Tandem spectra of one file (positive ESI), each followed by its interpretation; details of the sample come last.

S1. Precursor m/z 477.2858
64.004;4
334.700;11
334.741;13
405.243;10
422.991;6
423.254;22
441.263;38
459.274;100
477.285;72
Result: Ion formula C27H41O7+; adduct and structure open. Class: Steroids and steroid derivatives. Retention time: 299 s.
Ranked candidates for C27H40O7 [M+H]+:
Lucidenic acid O, C=C(CCC(=O)O)C1CC(O)C2(C)C3=C(C(=O)CC12C)C1(C)CCC(O)C(C)(CO)C1CC3O, p=8%
CC12CCC(O)C(C)(C)C1CC(O)C1=C2C(=O)CC2(C)C(C3(CO)OCCC3=O)CC(O)C12C, p=5%
other, p=87%
Assigned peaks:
405.243 = C27H33O3+
423.254 = C27H35O4+
441.263 = C27H37O5+
459.274 = C27H39O6+
477.285 = C27H41O7+ (precursor)

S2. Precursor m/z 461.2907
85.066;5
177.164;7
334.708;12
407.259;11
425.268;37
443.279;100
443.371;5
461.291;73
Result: Ion formula C27H41O6+; adduct and structure open. Retention time: 299 s.
Assigned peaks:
85.066 = C5H9O+
177.164 = C13H21+
407.259 = C27H35O3+
425.268 = C27H37O4+
443.279 = C27H39O5+
461.291 = C27H41O6+ (precursor)

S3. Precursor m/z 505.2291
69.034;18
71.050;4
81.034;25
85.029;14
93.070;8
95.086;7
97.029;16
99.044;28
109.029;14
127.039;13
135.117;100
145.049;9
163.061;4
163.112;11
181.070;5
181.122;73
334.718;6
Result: Ion formula C23H37O12+; adduct and structure open. Retention time: 299 s.
Assigned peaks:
69.034 = C4H5O+
71.050 = C4H7O+
81.034 = C5H5O+
85.029 = C4H5O2+
93.070 = C7H9+
95.086 = C7H11+
97.029 = C5H5O2+
99.044 = C5H7O2+
109.029 = C6H5O2+
127.039 = C6H7O3+
135.117 = C10H15+
145.049 = C6H9O4+
163.061 = C6H11O5+
163.112 = C11H15O+
181.070 = C6H13O6+
181.122 = C11H17O2+

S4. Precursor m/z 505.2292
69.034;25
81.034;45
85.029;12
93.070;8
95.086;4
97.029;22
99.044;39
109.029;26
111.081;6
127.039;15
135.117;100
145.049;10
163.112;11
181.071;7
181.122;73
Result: Ion formula C23H37O12+; adduct and structure open. Retention time: 300 s.
Assigned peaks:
69.034 = C4H5O+
81.034 = C5H5O+
85.029 = C4H5O2+
93.070 = C7H9+
95.086 = C7H11+
97.029 = C5H5O2+
99.044 = C5H7O2+
109.029 = C6H5O2+
111.081 = C7H11O+
127.039 = C6H7O3+
135.117 = C10H15+
145.049 = C6H9O4+
163.112 = C11H15O+
181.071 = C6H13O6+
181.122 = C11H17O2+

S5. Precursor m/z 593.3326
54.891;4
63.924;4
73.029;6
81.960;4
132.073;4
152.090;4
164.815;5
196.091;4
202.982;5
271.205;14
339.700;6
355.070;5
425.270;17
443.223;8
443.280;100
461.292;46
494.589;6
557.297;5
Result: Ion formula C32H49O10+; adduct and structure open. Class: Steroids and steroid derivatives. Retention time: 300 s.
Assigned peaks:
73.029 = C3H5O2+
271.205 = C19H27O+
425.270 = C27H37O4+
443.280 = C27H39O5+
461.292 = C27H41O6+

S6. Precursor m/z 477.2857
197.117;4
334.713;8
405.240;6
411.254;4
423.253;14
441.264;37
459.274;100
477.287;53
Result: Ion formula C27H41O7+; adduct and structure open. Retention time: 301 s.
Ranked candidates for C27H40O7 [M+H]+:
Lucidenic acid O, C=C(CCC(=O)O)C1CC(O)C2(C)C3=C(C(=O)CC12C)C1(C)CCC(O)C(C)(CO)C1CC3O, p=8%
CC12CCC(O)C(C)(C)C1CC(O)C1=C2C(=O)CC2(C)C(C3(CO)OCCC3=O)CC(O)C12C, p=5%
other, p=87%
Assigned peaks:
197.117 = C11H17O3+
411.254 = C26H35O4+
423.253 = C27H35O4+
441.264 = C27H37O5+
459.274 = C27H39O6+
477.287 = C27H41O7+ (precursor)

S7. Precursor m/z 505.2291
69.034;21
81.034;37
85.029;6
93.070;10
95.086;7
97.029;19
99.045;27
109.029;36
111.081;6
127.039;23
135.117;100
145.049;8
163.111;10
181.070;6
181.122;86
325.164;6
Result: Ion formula C23H37O12+; adduct and structure open. Retention time: 301 s.
Assigned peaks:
69.034 = C4H5O+
81.034 = C5H5O+
85.029 = C4H5O2+
93.070 = C7H9+
95.086 = C7H11+
97.029 = C5H5O2+
99.045 = C5H7O2+
109.029 = C6H5O2+
111.081 = C7H11O+
127.039 = C6H7O3+
135.117 = C10H15+
145.049 = C6H9O4+
163.111 = C11H15O+
181.070 = C6H13O6+
181.122 = C11H17O2+
325.164 = C17H25O6+

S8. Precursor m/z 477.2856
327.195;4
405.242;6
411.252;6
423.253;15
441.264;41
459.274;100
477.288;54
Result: Ion formula C27H41O7+; adduct and structure open. Retention time: 301 s.
Ranked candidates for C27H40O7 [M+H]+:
Lucidenic acid O, C=C(CCC(=O)O)C1CC(O)C2(C)C3=C(C(=O)CC12C)C1(C)CCC(O)C(C)(CO)C1CC3O, p=8%
CC12CCC(O)C(C)(C)C1CC(O)C1=C2C(=O)CC2(C)C(C3(CO)OCCC3=O)CC(O)C12C, p=5%
other, p=87%
Assigned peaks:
327.195 = C21H27O3+
405.242 = C27H33O3+
411.252 = C26H35O4+
423.253 = C27H35O4+
441.264 = C27H37O5+
459.274 = C27H39O6+
477.288 = C27H41O7+ (precursor)

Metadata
Species: Allium sativum
Mass spectrometer: Orbitrap Fusion
Material: stem
Setting: botanical garden, adult live plants
Study: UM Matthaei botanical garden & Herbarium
Tags: Plant peptides
